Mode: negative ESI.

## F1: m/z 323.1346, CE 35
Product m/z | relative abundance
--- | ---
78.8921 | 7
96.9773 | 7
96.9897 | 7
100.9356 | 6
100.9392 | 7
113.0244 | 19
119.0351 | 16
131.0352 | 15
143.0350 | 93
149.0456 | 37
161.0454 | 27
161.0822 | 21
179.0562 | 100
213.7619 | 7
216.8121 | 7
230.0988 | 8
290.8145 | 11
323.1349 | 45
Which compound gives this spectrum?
Ion formula C13H23O9-; adduct and structure open. Retention 35.9 min.
Assigned peaks: 113.0244 C5H5O3-; 119.0351 C4H7O4-; 131.0352 C5H7O4-; 143.0350 C6H7O4-; 149.0456 C5H9O5-; 161.0454 C6H9O5-; 161.0822 C7H13O4-; 179.0562 C6H11O6-; 323.1349 C13H23O9- (precursor)

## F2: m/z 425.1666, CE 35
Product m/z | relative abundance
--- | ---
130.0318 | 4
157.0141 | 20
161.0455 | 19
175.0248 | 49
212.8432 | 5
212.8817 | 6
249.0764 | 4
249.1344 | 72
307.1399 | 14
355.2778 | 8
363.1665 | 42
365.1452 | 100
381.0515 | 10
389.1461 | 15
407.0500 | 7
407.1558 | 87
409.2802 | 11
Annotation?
Ion formula C17H29O12-; adduct and structure open. Retention 36.0 min.
Assigned peaks: 157.0141 C6H5O5-; 161.0455 C6H9O5-; 175.0248 C6H7O6-; 249.1344 C11H21O6-; 307.1399 C13H23O8-; 363.1665 C16H27O9- loss of CH2O3; 365.1452 C15H25O10- loss of C2H4O2; 389.1461 C17H25O10- loss of 2 H2O; 407.1558 C17H27O11- loss of H2O

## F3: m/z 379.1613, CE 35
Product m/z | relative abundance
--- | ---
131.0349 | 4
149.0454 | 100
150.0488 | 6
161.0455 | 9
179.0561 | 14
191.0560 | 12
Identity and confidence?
C16H27O10-; most likely C16H28O10 as [M-H]-. No structure assigned. Class: Fatty Acyls. Retention 36.3 min.
Assigned peaks: 131.0349 C5H7O4-; 149.0454 C5H9O5-; 161.0455 C6H9O5-; 179.0561 C6H11O6-; 191.0560 C7H11O6-

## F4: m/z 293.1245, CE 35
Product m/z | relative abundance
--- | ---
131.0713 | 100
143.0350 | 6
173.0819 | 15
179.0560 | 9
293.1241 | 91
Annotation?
C12H21O8-; most likely C12H22O8 as [M-H]-. No structure assigned. Retention 36.4 min.
Assigned peaks: 131.0713 C6H11O3-; 143.0350 C6H7O4-; 173.0819 C8H13O4-; 179.0560 C6H11O6-; 293.1241 C12H21O8- (precursor)

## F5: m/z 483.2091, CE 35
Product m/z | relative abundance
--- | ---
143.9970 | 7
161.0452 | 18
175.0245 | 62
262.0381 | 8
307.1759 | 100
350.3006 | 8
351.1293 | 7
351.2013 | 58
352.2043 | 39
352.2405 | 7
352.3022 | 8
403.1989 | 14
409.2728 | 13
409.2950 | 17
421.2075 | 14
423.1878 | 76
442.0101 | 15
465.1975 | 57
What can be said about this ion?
Ion formula C20H35O13-; adduct and structure open. Retention 36.5 min.
Assigned peaks: 161.0452 C6H9O5-; 175.0245 C6H7O6-; 307.1759 C14H27O7-; 351.1293 C14H23O10-; 351.2013 C16H31O8-; 403.1989 C19H31O9- loss of CH4O4; 421.2075 C19H33O10- loss of CH2O3; 423.1878 C18H31O11- loss of C2H4O2; 465.1975 C20H33O12- loss of H2O

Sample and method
Listed for the study as a whole: Petroselinum crispum, blank sample
Mass spectrometer: LTQ-FT (Thermo Fisher Scientific)
Run details: cultivar: Paramount; treatment: greenhouse grown, 15N labeled; tissue: shoot
Study: LC-MS analysis of parsley
